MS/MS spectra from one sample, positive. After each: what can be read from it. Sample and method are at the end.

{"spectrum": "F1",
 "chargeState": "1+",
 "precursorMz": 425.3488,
 "ions": [[425.3477,999,"C23H45N4O3+ (precursor)"],[116.0704,215,"C5H10NO2+"],[158.0921,210,"C6H12N3O2+"],[175.1187,168,"C6H15N4O2+"],[70.0652,145,"C4H8N+"],[112.0869,97,"C5H10N3+"],[130.0972,49,"C5H12N3O+"],[366.3000,46,"C22H40NO3+ (CH5N3 lost)"],[95.0856,36,"C7H11+"],[81.0700,25,"C6H9+"],[135.1169,19,"C10H15+"],[72.0808,18,"C4H10N+"],[97.1008,16,"C7H13+"],[109.1012,15,"C8H13+"],[93.0698,12,"C7H9+"]]}
Call: C23H45N4O3+; most likely C23H44N4O3 as [M+H]+. No structure assigned. Likely class: Carboxylic acids and derivatives. (p = 0.99). Retention 12.4 min.

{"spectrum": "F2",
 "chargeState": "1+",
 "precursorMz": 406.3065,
 "ions": [[110.0712,999,"C5H8N3+"],[406.3062,559],[168.1020,422,"C9H14NO2+"],[156.0768,409,"C6H10N3O2+"],[86.0967,340,"C5H12N+"],[100.0393,331,"C4H6NO2+"],[285.1440,245],[185.1285,152,"C9H17N2O2+"],[203.1392,113,"C9H19N2O3+"],[267.1338,91],[404.3005,88],[102.0916,85,"C5H12NO+"],[387.2605,80],[84.0808,65,"C5H10N+"],[339.3371,58],[329.3159,57],[322.3096,49,"C21H40NO+ (C2N2O2 lost)"],[95.0609,43,"C5H7N2+"]]}
Call: C23H40N3O3+; most likely C23H39N3O3 as [M+H]+. No structure assigned. Likely class: Carboxylic acids and derivatives. (p = 0.97). Retention 12.4 min.
Ranked candidates for C23H39N3O3 [M+H]+: CCCCCCC=CCCCCCCCCC(=O)NC(Cc1ncc[nH]1)C(=O)O 17%; something else 83%

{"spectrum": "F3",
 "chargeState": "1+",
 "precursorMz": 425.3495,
 "ions": [[425.3482,999,"C23H45N4O3+ (precursor)"],[158.0923,210,"C6H12N3O2+"],[116.0705,199,"C5H10NO2+"],[175.1186,158,"C6H15N4O2+"],[70.0652,139,"C4H8N+"],[112.0869,102,"C5H10N3+"],[130.0972,46,"C5H12N3O+"],[366.3012,43,"C22H40NO3+ (CH5N3 lost)"],[95.0857,29,"C7H11+"],[83.0854,25,"C6H11+"],[72.0807,20,"C4H10N+"],[121.1013,20,"C9H13+"],[135.1168,18,"C10H15+"],[97.1010,15,"C7H13+"],[109.1010,13,"C8H13+"],[93.0702,11,"C7H9+"]]}
Call: C23H45N4O3+; most likely C23H44N4O3 as [M+H]+. No structure assigned. Likely class: Carboxylic acids and derivatives. (p = 0.99). Retention 12.4 min.

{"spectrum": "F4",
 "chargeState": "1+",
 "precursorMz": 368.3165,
 "ions": [[130.0861,999,"C6H12NO2+"],[84.0807,211,"C5H10N+"],[88.0395,76,"C3H6NO2+"],[72.0808,52,"C4H10N+"],[100.1125,40,"C6H14N+"]]}
Call: C22H42NO3+; most likely C22H41NO3 as [M+H]+. No structure assigned. Likely class: Carboxylic acids and derivatives. (p = 0.75). Retention 12.4 min.

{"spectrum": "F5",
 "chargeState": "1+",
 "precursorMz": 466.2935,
 "ions": [[325.2732,999,"C20H37O3+"],[466.2918,376,"C22H45NO7P+ (precursor)"],[448.2814,171,"C22H43NO6P+ (H2O lost)"],[294.2783,139,"C19H36NO+"],[95.0853,81,"C7H11+"],[83.0856,73,"C6H11+"],[98.9839,70,"H4O4P+"],[405.2397,58,"C20H38O6P+ (C2H7NO lost)"],[216.0625,53,"C5H15NO6P+"],[135.1167,51,"C10H15+"],[121.1014,49,"C9H13+"],[155.0100,40,"C3H8O5P+"]]}
Call: lysophosphatidylethanolamine; LPE 17:1; C22H44NO7P; [M+H]+. Retention 12.4 min.

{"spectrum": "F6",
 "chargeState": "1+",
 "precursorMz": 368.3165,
 "ions": [[130.0860,999,"C6H12NO2+"],[84.0809,202,"C5H10N+"],[88.0393,92,"C3H6NO2+"],[114.1029,69]]}
Call: C22H42NO3+; most likely C22H41NO3 as [M+H]+. No structure assigned. Likely class: Carboxylic acids and derivatives. (p = 0.75). Retention 12.4 min.

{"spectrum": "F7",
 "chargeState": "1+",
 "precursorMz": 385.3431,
 "ions": [[385.3420,999,"C22H45N2O3+ (precursor)"],[84.0809,936,"C5H10N+"],[130.0860,360,"C6H12NO2+"],[95.0855,40,"C7H11+"]]}
Call: C22H45N2O3+; most likely C22H44N2O3 as [M+H]+. No structure assigned. Likely class: Carboxylic acids and derivatives. (p = 0.97). Retention 12.4 min.
Ranked candidates for C22H44N2O3 [M+H]+: 2-amino-6-(hexadecanoylamino)hexanoic acid, CCCCCCCCCCCCCCCC(=O)NCCCCC(N)C(=O)O 18%; Lys-C16:0, CCCCCCCCCCCCCCCC(=O)NC(CCCCN)C(=O)O 12%; something else 70%

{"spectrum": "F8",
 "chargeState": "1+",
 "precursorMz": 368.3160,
 "ions": [[130.0861,999,"C6H12NO2+"],[84.0806,182,"C5H10N+"],[88.0391,111,"C3H6NO2+"],[114.1024,46],[148.0605,44]]}
Call: C22H42NO3+; most likely C22H41NO3 as [M+H]+. No structure assigned. (p = 0.75). Retention 12.4 min.

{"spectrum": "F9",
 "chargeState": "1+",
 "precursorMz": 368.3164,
 "ions": [[130.0861,999,"C6H12NO2+"],[84.0808,220,"C5H10N+"],[88.0395,212,"C3H6NO2+"],[368.3159,140,"C22H42NO3+ (precursor)"],[148.0601,59],[322.3103,58,"C21H40NO+ (CH2O2 lost)"],[74.0238,45,"C2H4NO2+"],[100.1125,42,"C6H14N+"]]}
Call: C22H42NO3+; most likely C22H41NO3 as [M+H]+. No structure assigned. (p = 0.75). Retention 12.5 min.

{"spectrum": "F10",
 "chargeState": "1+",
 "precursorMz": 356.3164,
 "ions": [[130.0862,999,"C6H12NO2+"],[84.0809,275,"C5H10N+"],[134.0449,173],[356.3148,163,"C21H42NO3+ (precursor)"],[112.0751,42,"C6H10NO+"]]}
Call: The ion is C21H42NO3+. Likely class: Carboxylic acids and derivatives. (p = 0.92). Retention 12.5 min.
Ranked candidates for C21H41NO3 [M+H]+: CCCCCCCCCCCCC(CCO)OC(=O)C1CCCN1C 12%; CCC(C)NC(CC(=O)CCCCCCC(C)C)C(=O)C(C)(O)CC 6%; something else 82%

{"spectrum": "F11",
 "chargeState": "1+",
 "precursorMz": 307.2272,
 "ions": [[307.2271,999,"C19H31O3+ (precursor)"],[109.0648,618,"C7H9O+"],[165.1273,347,"C11H17O+"],[95.0493,92,"C6H7O+"],[251.1644,92,"C15H23O3+ (C4H8 lost)"],[81.0701,54,"C6H9+"],[93.0700,51,"C7H9+"],[289.2173,44,"C19H29O2+ (H2O lost)"],[121.0651,42,"C8H9O+"],[110.0684,42],[123.0804,40,"C8H11O+"],[105.0700,37,"C8H9+"]]}
Call: The ion is C19H31O3+. (p = 1.00). Retention 12.6 min.

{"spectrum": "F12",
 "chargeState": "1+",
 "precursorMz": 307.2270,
 "ions": [[307.2265,999,"C19H31O3+ (precursor)"],[109.0647,708,"C7H9O+"],[165.1270,161,"C11H17O+"],[251.1645,121,"C15H23O3+ (C4H8 lost)"],[95.0490,78,"C6H7O+"],[81.0700,72,"C6H9+"],[93.0701,58,"C7H9+"],[289.2165,56,"C19H29O2+ (H2O lost)"],[110.0680,49],[121.0645,42,"C8H9O+"],[105.0697,42,"C8H9+"],[123.0805,40,"C8H11O+"],[107.0853,37,"C8H11+"],[119.0853,30,"C9H11+"]]}
Call: The ion is C19H31O3+. (p = 1.00). Retention 12.6 min.

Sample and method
Organism or sample type: Pseudoalteromonas
Acquired on: impact II
This injection: extract: Lyophilized; strain: Cnat-2-18; medium: agar
Data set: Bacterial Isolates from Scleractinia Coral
